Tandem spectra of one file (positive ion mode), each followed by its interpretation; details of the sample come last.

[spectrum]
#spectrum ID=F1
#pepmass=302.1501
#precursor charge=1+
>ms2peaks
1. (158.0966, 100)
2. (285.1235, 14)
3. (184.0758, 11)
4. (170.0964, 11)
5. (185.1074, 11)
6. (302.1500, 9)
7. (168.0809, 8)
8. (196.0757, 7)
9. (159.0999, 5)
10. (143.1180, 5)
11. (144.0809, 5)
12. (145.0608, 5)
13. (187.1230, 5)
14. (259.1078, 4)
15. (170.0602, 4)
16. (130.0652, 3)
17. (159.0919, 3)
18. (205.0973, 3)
Ion C16H20N3O3+, likely [M+H]+ of C16H19N3O3; structure open. RT = 1.9 min.
Structure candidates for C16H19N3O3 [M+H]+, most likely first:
CC(NC(=O)C1Cc2c([nH]c3ccccc23)C(C)N1)C(=O)O (in silico) (0.16)
none of these (0.84)
Fragment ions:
m/z 143.1180 C7H15N2O+ (C9H5NO2 lost)
m/z 144.0809 C10H10N+ (C6H10N2O3 lost)
m/z 145.0608 C5H9N2O3+ (C11H11N lost)
m/z 158.0966 C11H12N+ (C5H8N2O3 lost)
m/z 168.0809 C12H10N+ (C4H10N2O3 lost)
m/z 170.0964 C12H12N+ (C4H8N2O3 lost)
m/z 184.0758 C12H10NO+ (C4H10N2O2 lost)
m/z 185.1074 C12H13N2+ (C4H7NO3 lost)
m/z 187.1230 C12H15N2+ (C4H5NO3 lost)
m/z 196.0757 C13H10NO+ (C3H10N2O2 lost)
m/z 285.1235 C16H17N2O3+ (NH3 lost)
m/z 302.1500 precursor

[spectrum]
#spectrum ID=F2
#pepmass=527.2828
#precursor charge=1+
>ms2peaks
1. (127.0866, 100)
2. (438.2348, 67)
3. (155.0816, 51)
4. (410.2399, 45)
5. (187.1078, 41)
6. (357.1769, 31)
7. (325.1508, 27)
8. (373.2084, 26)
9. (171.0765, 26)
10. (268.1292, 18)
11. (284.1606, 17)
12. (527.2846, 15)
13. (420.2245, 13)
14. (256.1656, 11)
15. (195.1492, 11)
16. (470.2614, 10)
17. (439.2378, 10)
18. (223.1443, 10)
Ion C23H39N6O8+, likely [M+H]+ of C23H38N6O8; structure open. RT = 1.6 min.
Fragment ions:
m/z 127.0866 C6H11N2O+
m/z 155.0816 C7H11N2O2+
m/z 171.0765 C7H11N2O3+
m/z 187.1078 C8H15N2O3+
m/z 195.1492 C11H19N2O+
m/z 223.1443 C12H19N2O2+
m/z 256.1656 C12H22N3O3+
m/z 268.1292 C12H18N3O4+
m/z 284.1606 C13H22N3O4+
m/z 325.1508 C14H21N4O5+
m/z 357.1769 C15H25N4O6+ (C8H14N2O2 lost)
m/z 373.2084 C16H29N4O6+ (C7H10N2O2 lost)
m/z 410.2399 C19H32N5O5+ (C4H7NO3 lost)
m/z 420.2245 C20H30N5O5+ (C3H9NO3 lost)
m/z 438.2348 C20H32N5O6+ (C3H7NO2 lost)
m/z 470.2614 C21H36N5O7+ (C2H3NO lost)
m/z 527.2846 precursor

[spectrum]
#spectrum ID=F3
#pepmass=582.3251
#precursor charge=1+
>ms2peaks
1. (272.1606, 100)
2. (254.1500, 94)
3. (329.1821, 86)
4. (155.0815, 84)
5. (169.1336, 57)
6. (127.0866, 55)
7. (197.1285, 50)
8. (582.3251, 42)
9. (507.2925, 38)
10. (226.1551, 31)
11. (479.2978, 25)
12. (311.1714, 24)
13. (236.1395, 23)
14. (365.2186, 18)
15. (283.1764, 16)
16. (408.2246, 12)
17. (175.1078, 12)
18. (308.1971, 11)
Ion C26H44N7O8+, likely [M+H]+ of C26H43N7O8; structure open. Class: Polypeptides. RT = 2.0 min.
Fragment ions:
m/z 127.0866 C6H11N2O+
m/z 155.0815 C7H11N2O2+
m/z 169.1336 C9H17N2O+
m/z 175.1078 C7H15N2O3+
m/z 197.1285 C10H17N2O2+
m/z 226.1551 C11H20N3O2+
m/z 236.1395 C12H18N3O2+
m/z 254.1500 C12H20N3O3+
m/z 272.1606 C12H22N3O4+
m/z 308.1971 C16H26N3O3+
m/z 329.1821 C14H25N4O5+
m/z 408.2246 C19H30N5O5+ (C7H14N2O3 lost)
m/z 479.2978 C23H39N6O5+ (C3H5NO3 lost)
m/z 507.2925 C24H39N6O6+ (C2H5NO2 lost)
m/z 582.3251 precursor

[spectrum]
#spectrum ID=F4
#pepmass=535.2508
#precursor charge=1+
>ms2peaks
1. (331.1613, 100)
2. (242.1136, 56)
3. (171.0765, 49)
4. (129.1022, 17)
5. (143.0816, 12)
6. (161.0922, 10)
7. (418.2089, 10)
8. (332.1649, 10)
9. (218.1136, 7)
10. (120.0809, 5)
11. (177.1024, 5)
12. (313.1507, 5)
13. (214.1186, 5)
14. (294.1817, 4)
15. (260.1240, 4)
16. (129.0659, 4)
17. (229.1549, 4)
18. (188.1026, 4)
Ion C24H35N6O8+, likely [M+H]+ of C24H34N6O8; structure open. Class: Carboxylic acids and derivatives. RT = 1.8 min.
Fragment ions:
m/z 129.0659 C5H9N2O2+
m/z 143.0816 C6H11N2O2+
m/z 161.0922 C6H13N2O3+
m/z 171.0765 C7H11N2O3+
m/z 177.1024 C10H13N2O+
m/z 214.1186 C9H16N3O3+
m/z 218.1136 C8H16N3O4+
m/z 229.1549 C11H21N2O3+
m/z 242.1136 C10H16N3O4+
m/z 260.1240 C10H18N3O5+
m/z 294.1817 C15H24N3O3+
m/z 313.1507 C13H21N4O5+
m/z 331.1613 C13H23N4O6+
m/z 418.2089 C20H28N5O5+ (C4H7NO3 lost)

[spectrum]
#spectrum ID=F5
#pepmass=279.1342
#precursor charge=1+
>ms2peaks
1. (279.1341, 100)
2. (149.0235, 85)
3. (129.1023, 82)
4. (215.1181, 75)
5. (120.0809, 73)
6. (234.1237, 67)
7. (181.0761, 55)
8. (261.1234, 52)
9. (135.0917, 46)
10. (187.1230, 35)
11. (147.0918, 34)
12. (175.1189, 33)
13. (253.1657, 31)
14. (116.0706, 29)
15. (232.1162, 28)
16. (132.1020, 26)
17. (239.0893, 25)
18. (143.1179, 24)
Ion formula probably C14H19N2O4+. Class: Carboxylic acids and derivatives. RT = 2.0 min.
Fragment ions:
m/z 116.0706 C5H10NO2+ (C9H9NO2 lost)
m/z 132.1020 C6H14NO2+ (C8H5NO2 lost)
m/z 135.0917 C8H11N2+ (C6H8O4 lost)
m/z 143.1179 C7H15N2O+ (C7H4O3 lost)
m/z 147.0918 C9H11N2+ (C5H8O4 lost)
m/z 149.0235 C8H5O3+ (C6H14N2O lost)
m/z 181.0761 C12H9N2+ (C2H10O4 lost)
m/z 187.1230 C12H15N2+ (C2H4O4 lost)
m/z 215.1181 C13H15N2O+ (CH2O2 + H2O lost)
m/z 261.1234 C14H17N2O3+ (H2O lost)
m/z 279.1341 precursor

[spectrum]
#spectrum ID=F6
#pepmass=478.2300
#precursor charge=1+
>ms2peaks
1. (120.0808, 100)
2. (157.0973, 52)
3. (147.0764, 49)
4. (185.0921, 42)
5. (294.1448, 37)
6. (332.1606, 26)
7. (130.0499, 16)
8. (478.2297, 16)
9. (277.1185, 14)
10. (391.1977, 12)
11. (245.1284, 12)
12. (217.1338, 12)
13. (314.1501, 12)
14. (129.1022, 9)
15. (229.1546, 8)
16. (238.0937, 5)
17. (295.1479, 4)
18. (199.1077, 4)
Ion C22H32N5O7+, likely [M+H]+ of C22H31N5O7; structure open. Class: Polypeptides. RT = 1.7 min.
Structure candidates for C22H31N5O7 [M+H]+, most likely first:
NC(=O)CCC(NC(=O)C(Cc1ccccc1)NC(=O)C1CCCN1C(=O)C(N)CO)C(=O)O (in silico) (0.13)
none of these (0.87)
Fragment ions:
m/z 130.0499 C5H8NO3+
m/z 147.0764 C5H11N2O3+
m/z 157.0973 C7H13N2O2+
m/z 185.0921 C8H13N2O3+
m/z 217.1338 C13H17N2O+
m/z 229.1546 C11H21N2O3+
m/z 238.0937 C9H12N5O3+
m/z 245.1284 C14H17N2O2+
m/z 277.1185 C14H17N2O4+
m/z 294.1448 C14H20N3O4+ (C8H12N2O3 lost)
m/z 314.1501 C17H20N3O3+ (C5H12N2O4 lost)
m/z 332.1606 C17H22N3O4+ (C5H10N2O3 lost)
m/z 391.1977 C19H27N4O5+ (C3H5NO2 lost)
m/z 478.2297 precursor

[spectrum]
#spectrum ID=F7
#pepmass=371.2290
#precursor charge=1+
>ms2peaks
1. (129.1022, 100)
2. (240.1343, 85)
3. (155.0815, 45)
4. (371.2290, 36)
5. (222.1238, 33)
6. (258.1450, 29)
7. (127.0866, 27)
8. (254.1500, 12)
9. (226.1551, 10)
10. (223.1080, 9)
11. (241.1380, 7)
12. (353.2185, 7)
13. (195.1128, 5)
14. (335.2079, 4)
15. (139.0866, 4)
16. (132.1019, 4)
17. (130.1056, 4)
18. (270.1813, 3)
Ion C17H31N4O5+, likely [M+H]+ of C17H30N4O5; structure open. Class: Polypeptides. RT = 1.6 min.
Fragment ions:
m/z 127.0866 C6H11N2O+
m/z 155.0815 C7H11N2O2+
m/z 195.1128 C10H15N2O2+ (C7H16N2O3 lost)
m/z 222.1238 C11H16N3O2+ (C6H15NO3 lost)
m/z 223.1080 C11H15N2O3+ (C6H16N2O2 lost)
m/z 226.1551 C11H20N3O2+ (C6H11NO3 lost)
m/z 240.1343 C11H18N3O3+ (C6H13NO2 lost)
m/z 254.1500 C12H20N3O3+ (C5H11NO2 lost)
m/z 258.1450 C11H20N3O4+ (C6H11NO lost)
m/z 335.2079 C17H27N4O3+ (2 H2O lost)
m/z 353.2185 C17H29N4O4+ (H2O lost)
m/z 371.2290 precursor

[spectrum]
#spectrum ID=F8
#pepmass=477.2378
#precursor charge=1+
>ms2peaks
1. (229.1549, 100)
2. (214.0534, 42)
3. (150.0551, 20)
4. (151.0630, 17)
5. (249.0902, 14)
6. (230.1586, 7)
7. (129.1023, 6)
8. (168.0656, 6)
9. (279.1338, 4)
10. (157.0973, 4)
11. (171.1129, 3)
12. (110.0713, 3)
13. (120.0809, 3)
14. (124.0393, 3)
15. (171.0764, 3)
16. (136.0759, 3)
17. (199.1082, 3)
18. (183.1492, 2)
Ion C20H37N4O7S+, likely [M+H]+ of C20H36N4O7S; structure open. Class: Polypeptides. RT = 1.6 min.
Structure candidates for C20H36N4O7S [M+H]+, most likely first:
CCC(C)C(NC(=O)C1CCCN1C(=O)C(CCS(C)=O)NC(=O)C(N)C(C)O)C(=O)O (in silico) (0.08)
CC(C)CC(NC(=O)C1CCCN1C(=O)C(CCS(C)=O)NC(=O)C(N)C(C)O)C(=O)O (in silico) (0.03)
none of these (0.89)
Fragment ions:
m/z 150.0551 C8H8NO2+
m/z 151.0630 C8H9NO2+•
m/z 168.0656 C8H10NO3+
m/z 214.0534 C9H12NO3S+
m/z 229.1549 C11H21N2O3+

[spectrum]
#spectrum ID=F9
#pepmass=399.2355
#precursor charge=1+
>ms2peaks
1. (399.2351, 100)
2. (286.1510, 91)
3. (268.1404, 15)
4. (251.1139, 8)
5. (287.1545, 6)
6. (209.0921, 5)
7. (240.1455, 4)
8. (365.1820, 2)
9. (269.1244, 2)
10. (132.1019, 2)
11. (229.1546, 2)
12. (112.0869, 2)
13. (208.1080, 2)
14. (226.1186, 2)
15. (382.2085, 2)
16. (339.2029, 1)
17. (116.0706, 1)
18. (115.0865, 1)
Ion C17H31N6O5+, likely [M+H]+ of C17H30N6O5; structure open. RT = 1.8 min.
Fragment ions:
m/z 209.0921 C10H13N2O3+ (C7H18N4O2 lost)
m/z 240.1455 C10H18N5O2+ (C7H13NO3 lost)
m/z 251.1139 C11H15N4O3+ (C6H16N2O2 lost)
m/z 268.1404 C11H18N5O3+ (C6H13NO2 lost)
m/z 286.1510 C11H20N5O4+ (C6H11NO lost)
m/z 399.2351 precursor

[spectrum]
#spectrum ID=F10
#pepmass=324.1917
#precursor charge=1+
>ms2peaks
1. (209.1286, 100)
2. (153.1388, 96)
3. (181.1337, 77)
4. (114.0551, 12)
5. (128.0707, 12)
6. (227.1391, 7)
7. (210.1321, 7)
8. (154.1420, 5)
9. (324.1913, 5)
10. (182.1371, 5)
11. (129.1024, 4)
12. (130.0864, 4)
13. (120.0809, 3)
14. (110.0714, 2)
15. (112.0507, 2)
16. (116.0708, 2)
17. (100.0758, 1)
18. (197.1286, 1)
Ion C16H26N3O4+, likely [M+H]+ of C16H25N3O4; structure open. Class: Carboxylic acids and derivatives. RT = 2.0 min.
Fragment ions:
m/z 114.0551 C5H8NO2+
m/z 128.0707 C6H10NO2+ (C10H16N2O2 lost)
m/z 153.1388 C9H17N2+ (C7H9NO4 lost)
m/z 181.1337 C10H17N2O+ (C6H9NO3 lost)
m/z 209.1286 C11H17N2O2+ (C5H9NO2 lost)
m/z 227.1391 C11H19N2O3+ (C5H7NO lost)
m/z 324.1913 precursor

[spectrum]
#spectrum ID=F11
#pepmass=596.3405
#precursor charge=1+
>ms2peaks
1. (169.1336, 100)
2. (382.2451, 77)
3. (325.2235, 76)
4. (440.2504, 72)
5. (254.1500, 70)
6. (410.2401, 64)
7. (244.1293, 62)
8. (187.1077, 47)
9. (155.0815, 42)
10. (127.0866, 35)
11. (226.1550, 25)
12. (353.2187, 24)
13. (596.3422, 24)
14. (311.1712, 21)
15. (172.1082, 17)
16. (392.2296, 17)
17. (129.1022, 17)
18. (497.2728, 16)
Ion C27H46N7O8+, likely [M+H]+ of C27H45N7O8; structure open. Class: Polypeptides. RT = 2.0 min.
Structure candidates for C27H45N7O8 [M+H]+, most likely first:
CC(NC(=O)C1CCCN1C(=O)CNC(=O)C(NC(=O)C1CCCN1C(=O)CNC(=O)C(N)C(C)C)C(C)C)C(=O)O (in silico) (0.13)
none of these (0.87)
Fragment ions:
m/z 127.0866 C6H11N2O+
m/z 155.0815 C7H11N2O2+
m/z 169.1336 C9H17N2O+
m/z 172.1082 C7H14N3O2+
m/z 187.1077 C8H15N2O3+
m/z 226.1550 C11H20N3O2+
m/z 244.1293 C10H18N3O4+
m/z 254.1500 C12H20N3O3+
m/z 353.2187 C17H29N4O4+
m/z 410.2401 C19H32N5O5+ (C8H14N2O3 lost)
m/z 440.2504 C20H34N5O6+ (C7H12N2O2 lost)
m/z 497.2728 C22H37N6O7+ (C5H9NO lost)
m/z 596.3422 precursor

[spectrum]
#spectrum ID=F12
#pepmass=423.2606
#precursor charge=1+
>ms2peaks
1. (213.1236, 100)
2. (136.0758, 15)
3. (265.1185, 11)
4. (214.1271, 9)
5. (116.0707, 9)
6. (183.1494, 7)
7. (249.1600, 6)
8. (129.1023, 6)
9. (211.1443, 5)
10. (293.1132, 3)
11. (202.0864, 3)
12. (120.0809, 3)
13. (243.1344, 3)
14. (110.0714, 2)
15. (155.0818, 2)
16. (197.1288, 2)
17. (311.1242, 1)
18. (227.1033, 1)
Ion C21H35N4O5+, likely [M+H]+ of C21H34N4O5; structure open. Class: Polypeptides. RT = 1.9 min.
Structure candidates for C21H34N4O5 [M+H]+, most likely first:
CCC(C)C(NC(=O)C1CCCN1)C(=O)N1CCCC1C(=O)N1CCCC1C(=O)O (in silico) (0.07)
CC(C)CC(NC(=O)C1CCCN1)C(=O)N1CCCC1C(=O)N1CCCC1C(=O)O (in silico) (0.05)
none of these (0.88)
Fragment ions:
m/z 116.0707 C5H10NO2+
m/z 136.0758 C8H10NO+
m/z 183.1494 C10H19N2O+
m/z 211.1443 C11H19N2O2+
m/z 213.1236 C10H17N2O3+
m/z 249.1600 C14H21N2O2+ (C7H14N2O3 lost)
m/z 265.1185 C13H17N2O4+ (C8H18N2O lost)

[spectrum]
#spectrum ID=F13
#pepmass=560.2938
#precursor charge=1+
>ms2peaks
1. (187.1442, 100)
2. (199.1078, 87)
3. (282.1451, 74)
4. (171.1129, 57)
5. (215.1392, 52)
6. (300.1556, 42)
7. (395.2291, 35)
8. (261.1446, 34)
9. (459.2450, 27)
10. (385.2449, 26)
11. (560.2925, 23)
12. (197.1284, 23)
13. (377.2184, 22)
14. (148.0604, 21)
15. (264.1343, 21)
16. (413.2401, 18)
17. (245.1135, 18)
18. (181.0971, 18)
Ion C24H42N5O10+, likely [M+H]+ of C24H41N5O10; structure open. Class: Polypeptides. RT = 1.8 min.
Fragment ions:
m/z 148.0604 C5H10NO4+
m/z 171.1129 C8H15N2O2+
m/z 181.0971 C9H13N2O2+
m/z 187.1442 C9H19N2O2+
m/z 197.1284 C10H17N2O2+
m/z 199.1078 C9H15N2O3+
m/z 215.1392 C10H19N2O3+
m/z 245.1135 C10H17N2O5+
m/z 261.1446 C11H21N2O5+
m/z 264.1343 C13H18N3O3+
m/z 282.1451 C13H20N3O4+
m/z 300.1556 C13H22N3O5+
m/z 413.2401 C19H33N4O6+ (C5H9NO4 lost)
m/z 459.2450 C20H35N4O8+ (C4H7NO2 lost)
m/z 560.2925 precursor

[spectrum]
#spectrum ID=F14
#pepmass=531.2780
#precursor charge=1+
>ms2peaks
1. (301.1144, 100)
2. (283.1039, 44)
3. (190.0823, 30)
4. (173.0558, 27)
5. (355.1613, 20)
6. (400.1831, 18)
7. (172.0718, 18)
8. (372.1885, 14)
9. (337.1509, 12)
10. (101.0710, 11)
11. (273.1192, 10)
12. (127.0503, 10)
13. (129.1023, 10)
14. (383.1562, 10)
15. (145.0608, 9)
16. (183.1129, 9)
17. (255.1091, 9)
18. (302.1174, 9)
Ion C22H39N6O9+, likely [M+H]+ of C22H38N6O9; structure open. RT = 2.0 min.
Fragment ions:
m/z 101.0710 C4H9N2O+
m/z 127.0503 C5H7N2O2+
m/z 145.0608 C5H9N2O3+
m/z 172.0718 C6H10N3O3+
m/z 173.0558 C6H9N2O4+
m/z 183.1129 C9H15N2O2+
m/z 190.0823 C6H12N3O4+
m/z 255.1091 C10H15N4O4+
m/z 283.1039 C11H15N4O5+
m/z 301.1144 C11H17N4O6+
m/z 337.1509 C15H21N4O5+ (C7H18N2O4 lost)
m/z 355.1613 C15H23N4O6+ (C7H16N2O3 lost)
m/z 372.1885 C15H26N5O6+ (C7H13NO3 lost)
m/z 383.1562 C16H23N4O7+ (C6H16N2O2 lost)
m/z 400.1831 C16H26N5O7+ (C6H13NO2 lost)

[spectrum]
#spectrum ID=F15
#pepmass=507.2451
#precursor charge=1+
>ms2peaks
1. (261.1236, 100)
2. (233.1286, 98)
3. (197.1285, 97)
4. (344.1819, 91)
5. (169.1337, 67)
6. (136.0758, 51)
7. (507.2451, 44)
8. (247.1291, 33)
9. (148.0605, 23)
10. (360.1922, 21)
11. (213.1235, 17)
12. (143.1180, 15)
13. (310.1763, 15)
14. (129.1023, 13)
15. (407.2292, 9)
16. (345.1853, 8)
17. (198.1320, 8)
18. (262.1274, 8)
Ion C24H35N4O8+, likely [M+H]+ of C24H34N4O8; structure open. Class: Polypeptides. RT = 1.7 min.
Structure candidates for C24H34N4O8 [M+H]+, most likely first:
CC(C)C(NC(=O)C1CCCN1C(=O)C(N)Cc1ccc(O)cc1)C(=O)NC(CCC(=O)O)C(=O)O (in silico) (0.16)
none of these (0.84)
Fragment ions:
m/z 136.0758 C8H10NO+
m/z 143.1180 C7H15N2O+
m/z 148.0605 C5H10NO4+
m/z 169.1337 C9H17N2O+
m/z 197.1285 C10H17N2O2+
m/z 213.1235 C10H17N2O3+
m/z 233.1286 C13H17N2O2+
m/z 247.1291 C10H19N2O5+
m/z 261.1236 C14H17N2O3+
m/z 310.1763 C15H24N3O4+ (C9H11NO4 lost)
m/z 344.1819 C15H26N3O6+ (C9H9NO2 lost)
m/z 360.1922 C19H26N3O4+ (C5H9NO4 lost)
m/z 407.2292 C20H31N4O5+ (C4H4O3 lost)
m/z 507.2451 precursor

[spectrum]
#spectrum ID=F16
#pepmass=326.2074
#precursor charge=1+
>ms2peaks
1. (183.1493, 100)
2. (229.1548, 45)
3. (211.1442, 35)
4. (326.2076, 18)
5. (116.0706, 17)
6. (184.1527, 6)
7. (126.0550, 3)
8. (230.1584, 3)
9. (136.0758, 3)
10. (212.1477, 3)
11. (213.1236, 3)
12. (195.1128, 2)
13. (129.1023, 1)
Composition C16H28N3O4+; not identified further. Possibly formed in the source. RT = 1.9 min.
Fragment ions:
m/z 116.0706 C5H10NO2+
m/z 183.1493 C10H19N2O+ (C6H9NO3 lost)
m/z 211.1442 C11H19N2O2+ (C5H9NO2 lost)
m/z 229.1548 C11H21N2O3+ (C5H7NO lost)
m/z 326.2076 precursor

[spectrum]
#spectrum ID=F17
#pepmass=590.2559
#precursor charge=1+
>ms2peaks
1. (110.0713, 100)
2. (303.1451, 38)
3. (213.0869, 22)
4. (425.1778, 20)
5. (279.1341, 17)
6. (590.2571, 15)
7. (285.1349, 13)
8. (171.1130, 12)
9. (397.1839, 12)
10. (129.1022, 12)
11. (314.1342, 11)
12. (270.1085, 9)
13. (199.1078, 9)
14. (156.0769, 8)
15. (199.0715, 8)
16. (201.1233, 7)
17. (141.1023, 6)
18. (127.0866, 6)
Ion C26H36N7O9+, likely [M+H]+ of C26H35N7O9; structure open. Class: Polypeptides. RT = 2.1 min.
Structure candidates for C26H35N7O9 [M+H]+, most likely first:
CC(NC(=O)C(CO)NC(=O)C(N)CCC(=O)O)C(=O)NC(Cc1cnc[nH]1)C(=O)NC(Cc1ccccc1)C(=O)O (in silico) (0.21)
none of these (0.79)
Fragment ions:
m/z 110.0713 C5H8N3+
m/z 127.0866 C6H11N2O+
m/z 141.1023 C7H13N2O+
m/z 156.0769 C6H10N3O2+
m/z 171.1130 C8H15N2O2+
m/z 199.0715 C8H11N2O4+
m/z 199.1078 C9H15N2O3+
m/z 201.1233 C9H17N2O3+
m/z 213.0869 C9H13N2O4+
m/z 270.1085 C11H16N3O5+
m/z 279.1341 C14H19N2O4+
m/z 285.1349 C15H17N4O2+
m/z 314.1342 C13H20N3O6+
m/z 397.1839 C16H25N6O6+ (C10H11NO3 lost)
m/z 425.1778 C17H25N6O7+ (C9H11NO2 lost)
m/z 590.2571 precursor

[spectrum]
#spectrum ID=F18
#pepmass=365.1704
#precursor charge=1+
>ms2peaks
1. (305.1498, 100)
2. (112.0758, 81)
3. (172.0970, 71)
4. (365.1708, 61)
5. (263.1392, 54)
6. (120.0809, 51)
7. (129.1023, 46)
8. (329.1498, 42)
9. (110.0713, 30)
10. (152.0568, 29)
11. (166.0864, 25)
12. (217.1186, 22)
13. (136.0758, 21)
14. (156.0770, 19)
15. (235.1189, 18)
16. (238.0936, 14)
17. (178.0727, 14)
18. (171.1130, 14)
Composition C18H25N2O6+; not identified further. RT = 2.1 min.
Fragment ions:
m/z 112.0758 C6H10NO+
m/z 136.0758 C8H10NO+
m/z 166.0864 C9H12NO2+ (C9H13NO4 lost)
m/z 171.1130 C8H15N2O2+ (C10H10O4 lost)
m/z 172.0970 C8H14NO3+ (C10H11NO3 lost)
m/z 217.1186 C9H17N2O4+ (C9H8O2 lost)
m/z 263.1392 C14H19N2O3+ (C4H6O3 lost)
m/z 305.1498 C16H21N2O4+ (C2H4O2 lost)
m/z 329.1498 C18H21N2O4+ (2 H2O lost)
m/z 365.1708 precursor

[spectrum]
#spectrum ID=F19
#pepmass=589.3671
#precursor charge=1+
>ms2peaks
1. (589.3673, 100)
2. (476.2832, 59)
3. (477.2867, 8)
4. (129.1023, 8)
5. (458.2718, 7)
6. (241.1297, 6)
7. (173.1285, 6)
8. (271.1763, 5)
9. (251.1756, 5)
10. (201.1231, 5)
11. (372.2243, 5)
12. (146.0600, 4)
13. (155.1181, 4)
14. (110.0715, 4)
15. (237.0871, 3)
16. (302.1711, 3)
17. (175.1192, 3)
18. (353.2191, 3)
Ion C25H49N8O8+, likely [M+H]+ of C25H48N8O8; structure open. RT = 2.0 min.
Fragment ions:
m/z 110.0715 C5H8N3+
m/z 146.0600 C9H8NO+
m/z 155.1181 C8H15N2O+
m/z 173.1285 C8H17N2O2+
m/z 175.1192 C6H15N4O2+
m/z 201.1231 C9H17N2O3+
m/z 237.0871 C11H13N2O4+
m/z 241.1297 C10H17N4O3+
m/z 251.1756 C14H23N2O2+
m/z 271.1763 C12H23N4O3+
m/z 302.1711 C13H24N3O5+
m/z 353.2191 C17H29N4O4+
m/z 372.2243 C16H30N5O5+
m/z 458.2718 C19H36N7O6+ (C6H13NO2 lost)
m/z 476.2832 C19H38N7O7+ (C6H11NO lost)
m/z 589.3673 precursor

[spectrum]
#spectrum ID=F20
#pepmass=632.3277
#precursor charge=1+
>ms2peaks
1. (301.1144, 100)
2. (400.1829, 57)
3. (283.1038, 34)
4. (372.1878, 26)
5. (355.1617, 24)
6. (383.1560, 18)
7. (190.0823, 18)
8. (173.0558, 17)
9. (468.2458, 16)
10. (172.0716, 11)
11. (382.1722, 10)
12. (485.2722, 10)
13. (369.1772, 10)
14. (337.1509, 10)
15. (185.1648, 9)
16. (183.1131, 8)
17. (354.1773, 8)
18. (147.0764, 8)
Ion C26H46N7O11+, likely [M+H]+ of C26H45N7O11; structure open. RT = 1.6 min.
Fragment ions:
m/z 147.0764 C5H11N2O3+
m/z 172.0716 C6H10N3O3+
m/z 173.0558 C6H9N2O4+
m/z 183.1131 C9H15N2O2+
m/z 185.1648 C10H21N2O+
m/z 190.0823 C6H12N3O4+
m/z 283.1038 C11H15N4O5+
m/z 301.1144 C11H17N4O6+
m/z 337.1509 C15H21N4O5+
m/z 355.1617 C15H23N4O6+

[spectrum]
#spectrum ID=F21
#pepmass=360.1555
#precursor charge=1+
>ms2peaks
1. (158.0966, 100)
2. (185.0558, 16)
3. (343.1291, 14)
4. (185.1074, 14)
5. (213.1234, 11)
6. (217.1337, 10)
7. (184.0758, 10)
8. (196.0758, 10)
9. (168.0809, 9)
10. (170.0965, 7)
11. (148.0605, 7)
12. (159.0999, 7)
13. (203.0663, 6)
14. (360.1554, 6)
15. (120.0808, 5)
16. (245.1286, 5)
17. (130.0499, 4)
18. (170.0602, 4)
Ion C18H22N3O5+, likely [M+H]+ of C18H21N3O5; structure open. RT = 1.8 min.
Structure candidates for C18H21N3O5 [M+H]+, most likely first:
CC1NC(C(=O)NC(CCC(=O)O)C(=O)O)Cc2c1[nH]c1ccccc21 (in silico) (0.14)
none of these (0.86)
Fragment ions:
m/z 148.0605 C5H10NO4+
m/z 158.0966 C11H12N+
m/z 168.0809 C12H10N+ (C6H12N2O5 lost)
m/z 170.0965 C12H12N+ (C6H10N2O5 lost)
m/z 184.0758 C12H10NO+ (C6H12N2O4 lost)
m/z 185.0558 C7H9N2O4+ (C11H13NO lost)
m/z 185.1074 C12H13N2+ (C6H9NO5 lost)
m/z 196.0758 C13H10NO+ (C5H12N2O4 lost)
m/z 203.0663 C7H11N2O5+ (C11H11N lost)
m/z 213.1234 C10H17N2O3+ (C8H5NO2 lost)
m/z 217.1337 C13H17N2O+ (C5H5NO4 lost)
m/z 245.1286 C14H17N2O2+ (C4H5NO3 lost)
m/z 343.1291 C18H19N2O5+ (NH3 lost)
m/z 360.1554 precursor

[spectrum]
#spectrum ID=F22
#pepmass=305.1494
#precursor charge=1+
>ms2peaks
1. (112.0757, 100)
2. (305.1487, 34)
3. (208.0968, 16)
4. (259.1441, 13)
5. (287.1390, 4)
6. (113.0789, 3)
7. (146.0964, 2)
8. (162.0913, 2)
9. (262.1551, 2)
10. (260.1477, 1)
Composition C16H21N2O4+; not identified further. Class: Carboxylic acids and derivatives. RT = 2.1 min.
Fragment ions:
m/z 112.0757 C6H10NO+ (C10H11NO3 lost)
m/z 208.0968 C11H14NO3+ (C5H7NO lost)
m/z 259.1441 C15H19N2O2+ (CH2O2 lost)
m/z 287.1390 C16H19N2O3+ (H2O lost)
m/z 305.1487 precursor

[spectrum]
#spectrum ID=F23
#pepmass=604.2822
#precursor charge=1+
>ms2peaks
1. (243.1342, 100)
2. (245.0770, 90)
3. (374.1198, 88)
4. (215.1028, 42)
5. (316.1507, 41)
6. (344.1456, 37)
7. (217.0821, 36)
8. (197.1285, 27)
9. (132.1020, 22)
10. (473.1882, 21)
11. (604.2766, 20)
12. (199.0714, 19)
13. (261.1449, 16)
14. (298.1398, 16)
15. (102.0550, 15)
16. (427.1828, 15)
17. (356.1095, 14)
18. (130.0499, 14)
Ion C25H42N5O12+, likely [M+H]+ of C25H41N5O12; structure open. Class: Carboxylic acids and derivatives. RT = 2.0 min.
Fragment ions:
m/z 102.0550 C4H8NO2+
m/z 130.0499 C5H8NO3+
m/z 132.1020 C6H14NO2+
m/z 197.1285 C10H17N2O2+
m/z 199.0714 C8H11N2O4+
m/z 215.1028 C9H15N2O4+
m/z 217.0821 C8H13N2O5+
m/z 243.1342 C11H19N2O4+
m/z 245.0770 C9H13N2O6+
m/z 261.1449 C11H21N2O5+
m/z 298.1398 C13H20N3O5+
m/z 316.1507 C13H22N3O6+
m/z 344.1456 C14H22N3O7+
m/z 356.1095 C14H18N3O8+
m/z 374.1198 C14H20N3O9+
m/z 473.1882 C19H29N4O10+ (C6H13NO2 lost)
m/z 604.2766 precursor

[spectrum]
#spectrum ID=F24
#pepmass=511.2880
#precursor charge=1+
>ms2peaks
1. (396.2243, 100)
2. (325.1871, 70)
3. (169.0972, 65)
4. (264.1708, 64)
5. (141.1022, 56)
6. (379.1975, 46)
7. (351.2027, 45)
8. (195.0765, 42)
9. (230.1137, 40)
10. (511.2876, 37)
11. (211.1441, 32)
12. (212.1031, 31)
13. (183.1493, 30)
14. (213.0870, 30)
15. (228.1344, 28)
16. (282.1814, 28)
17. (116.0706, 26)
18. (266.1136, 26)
Ion C23H39N6O7+, likely [M+H]+ of C23H38N6O7; structure open. RT = 1.8 min.
Fragment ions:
m/z 116.0706 C5H10NO2+
m/z 141.1022 C7H13N2O+
m/z 169.0972 C8H13N2O2+
m/z 183.1493 C10H19N2O+
m/z 195.0765 C9H11N2O3+
m/z 211.1441 C11H19N2O2+
m/z 212.1031 C9H14N3O3+
m/z 213.0870 C9H13N2O4+
m/z 228.1344 C10H18N3O3+
m/z 230.1137 C9H16N3O4+
m/z 264.1708 C14H22N3O2+
m/z 266.1136 C12H16N3O4+
m/z 282.1814 C14H24N3O3+
m/z 325.1871 C15H25N4O4+ (C8H14N2O3 lost)
m/z 351.2027 C17H27N4O4+ (C6H12N2O3 lost)
m/z 379.1975 C18H27N4O5+ (C5H12N2O2 lost)
m/z 396.2243 C18H30N5O5+ (C5H9NO2 lost)
m/z 511.2876 precursor

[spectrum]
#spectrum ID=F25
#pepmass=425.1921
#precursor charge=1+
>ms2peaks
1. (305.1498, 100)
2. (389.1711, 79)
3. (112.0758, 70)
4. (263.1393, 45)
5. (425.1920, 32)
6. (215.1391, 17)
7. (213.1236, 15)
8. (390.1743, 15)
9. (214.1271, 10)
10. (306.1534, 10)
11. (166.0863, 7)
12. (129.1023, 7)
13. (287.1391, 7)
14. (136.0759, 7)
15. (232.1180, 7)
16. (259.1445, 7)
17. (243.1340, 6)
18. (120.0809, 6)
Ion C20H29N2O8+, likely [M+H]+ of C20H28N2O8; structure open. Class: Carboxylic acids and derivatives. RT = 1.9 min.
Fragment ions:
m/z 112.0758 C6H10NO+
m/z 136.0759 C8H10NO+
m/z 166.0863 C9H12NO2+
m/z 213.1236 C10H17N2O3+
m/z 215.1391 C10H19N2O3+
m/z 232.1180 C10H18NO5+ (C10H11NO3 lost)
m/z 243.1340 C11H19N2O4+ (C9H10O4 lost)
m/z 259.1445 C15H19N2O2+ (C5H10O6 lost)
m/z 263.1393 C14H19N2O3+ (C6H10O5 lost)
m/z 287.1391 C16H19N2O3+ (C4H10O5 lost)
m/z 305.1498 C16H21N2O4+ (C4H8O4 lost)
m/z 389.1711 C20H25N2O6+ (2 H2O lost)
m/z 425.1920 precursor

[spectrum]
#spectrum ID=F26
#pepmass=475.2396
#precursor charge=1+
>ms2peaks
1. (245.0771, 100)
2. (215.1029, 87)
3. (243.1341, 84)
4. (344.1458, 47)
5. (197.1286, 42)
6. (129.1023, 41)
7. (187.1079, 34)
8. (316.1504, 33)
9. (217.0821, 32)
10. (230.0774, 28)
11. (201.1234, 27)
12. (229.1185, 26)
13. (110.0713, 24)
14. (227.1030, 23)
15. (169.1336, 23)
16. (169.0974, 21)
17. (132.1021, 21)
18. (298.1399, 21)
Ion C20H35N4O9+, likely [M+H]+ of C20H34N4O9; structure open. Class: Polypeptides. RT = 1.9 min.
Fragment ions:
m/z 110.0713 C5H8N3+
m/z 132.1021 C6H14NO2+
m/z 169.0974 C8H13N2O2+
m/z 169.1336 C9H17N2O+
m/z 187.1079 C8H15N2O3+
m/z 197.1286 C10H17N2O2+
m/z 201.1234 C9H17N2O3+
m/z 215.1029 C9H15N2O4+
m/z 217.0821 C8H13N2O5+
m/z 227.1030 C10H15N2O4+
m/z 229.1185 C10H17N2O4+
m/z 230.0774 C8H12N3O5+
m/z 243.1341 C11H19N2O4+
m/z 245.0771 C9H13N2O6+
m/z 298.1399 C13H20N3O5+ (C7H15NO4 lost)
m/z 316.1504 C13H22N3O6+ (C7H13NO3 lost)
m/z 344.1458 C14H22N3O7+ (C6H13NO2 lost)

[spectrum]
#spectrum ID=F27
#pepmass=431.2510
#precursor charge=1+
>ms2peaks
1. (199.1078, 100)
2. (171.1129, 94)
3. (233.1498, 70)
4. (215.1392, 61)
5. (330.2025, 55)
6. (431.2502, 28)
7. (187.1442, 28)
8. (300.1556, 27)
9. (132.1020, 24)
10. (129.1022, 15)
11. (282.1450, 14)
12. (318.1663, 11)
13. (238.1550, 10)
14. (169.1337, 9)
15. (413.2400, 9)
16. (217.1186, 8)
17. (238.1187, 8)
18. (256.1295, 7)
Ion C19H35N4O7+, likely [M+H]+ of C19H34N4O7; structure open. Class: Polypeptides. RT = 2.1 min.
Fragment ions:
m/z 132.1020 C6H14NO2+
m/z 169.1337 C9H17N2O+
m/z 171.1129 C8H15N2O2+
m/z 187.1442 C9H19N2O2+
m/z 199.1078 C9H15N2O3+
m/z 215.1392 C10H19N2O3+
m/z 217.1186 C9H17N2O4+
m/z 233.1498 C10H21N2O4+ (C9H14N2O3 lost)
m/z 238.1187 C11H16N3O3+ (C8H19NO4 lost)
m/z 238.1550 C12H20N3O2+ (C7H15NO5 lost)
m/z 256.1295 C11H18N3O4+ (C8H17NO3 lost)
m/z 282.1450 C13H20N3O4+ (C6H15NO3 lost)
m/z 300.1556 C13H22N3O5+ (C6H13NO2 lost)
m/z 318.1663 C13H24N3O6+ (C6H11NO lost)
m/z 330.2025 C15H28N3O5+ (C4H7NO2 lost)
m/z 413.2400 C19H33N4O6+ (H2O lost)
m/z 431.2502 precursor

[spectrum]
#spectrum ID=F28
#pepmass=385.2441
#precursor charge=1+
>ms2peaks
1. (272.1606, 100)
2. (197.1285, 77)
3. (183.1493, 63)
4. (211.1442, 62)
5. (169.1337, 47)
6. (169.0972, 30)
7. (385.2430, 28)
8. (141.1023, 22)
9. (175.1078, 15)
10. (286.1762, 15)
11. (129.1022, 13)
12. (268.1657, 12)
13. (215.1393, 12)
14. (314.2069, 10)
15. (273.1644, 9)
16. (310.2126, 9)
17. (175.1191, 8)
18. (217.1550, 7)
Ion C18H33N4O5+, likely [M+H]+ of C18H32N4O5; structure open. Class: Polypeptides. RT = 1.7 min.
Fragment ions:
m/z 141.1023 C7H13N2O+
m/z 169.0972 C8H13N2O2+
m/z 169.1337 C9H17N2O+
m/z 175.1078 C7H15N2O3+
m/z 175.1191 C6H15N4O2+
m/z 183.1493 C10H19N2O+
m/z 197.1285 C10H17N2O2+ (C8H16N2O3 lost)
m/z 211.1442 C11H19N2O2+ (C7H14N2O3 lost)
m/z 215.1393 C10H19N2O3+ (C8H14N2O2 lost)
m/z 217.1550 C10H21N2O3+ (C8H12N2O2 lost)
m/z 268.1657 C13H22N3O3+ (C5H11NO2 lost)
m/z 272.1606 C12H22N3O4+ (C6H11NO lost)
m/z 286.1762 C13H24N3O4+ (C5H9NO lost)
m/z 310.2126 C16H28N3O3+ (C2H5NO2 lost)
m/z 314.2069 C15H28N3O4+ (C3H5NO lost)
m/z 385.2430 precursor

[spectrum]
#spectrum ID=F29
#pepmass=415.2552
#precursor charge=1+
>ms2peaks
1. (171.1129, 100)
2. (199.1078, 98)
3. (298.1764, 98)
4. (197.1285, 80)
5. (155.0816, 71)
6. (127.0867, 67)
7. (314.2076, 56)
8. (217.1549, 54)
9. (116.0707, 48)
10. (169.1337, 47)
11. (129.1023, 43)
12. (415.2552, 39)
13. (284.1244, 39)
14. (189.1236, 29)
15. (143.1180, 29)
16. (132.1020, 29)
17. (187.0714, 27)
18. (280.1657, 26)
Ion C19H35N4O6+, likely [M+H]+ of C19H34N4O6; structure open. Class: Polypeptides. RT = 1.9 min.
Fragment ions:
m/z 116.0707 C5H10NO2+
m/z 127.0867 C6H11N2O+
m/z 132.1020 C6H14NO2+
m/z 143.1180 C7H15N2O+
m/z 155.0816 C7H11N2O2+
m/z 169.1337 C9H17N2O+
m/z 171.1129 C8H15N2O2+
m/z 187.0714 C7H11N2O4+
m/z 189.1236 C8H17N2O3+
m/z 197.1285 C10H17N2O2+
m/z 199.1078 C9H15N2O3+
m/z 217.1549 C10H21N2O3+ (C9H14N2O3 lost)
m/z 280.1657 C14H22N3O3+ (C5H13NO3 lost)
m/z 284.1244 C12H18N3O5+ (C7H17NO lost)
m/z 298.1764 C14H24N3O4+ (C5H11NO2 lost)
m/z 314.2076 C15H28N3O4+ (C4H7NO2 lost)
m/z 415.2552 precursor

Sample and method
Organism or sample type: Pseudomonas sp. OV184
Acquired on: Q Exactive
Study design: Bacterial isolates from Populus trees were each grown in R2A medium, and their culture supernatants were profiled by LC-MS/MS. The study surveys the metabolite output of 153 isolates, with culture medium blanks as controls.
Strain: Pseudomonas sp. OV184
Extract: methanol-water (1:1)
Method: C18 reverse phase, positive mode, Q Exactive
Material: culture supernatant
Medium: R2A
Study: Populus trees 153 microbial isolates
Tags: Populus tree, Plant-microbiome
Accession: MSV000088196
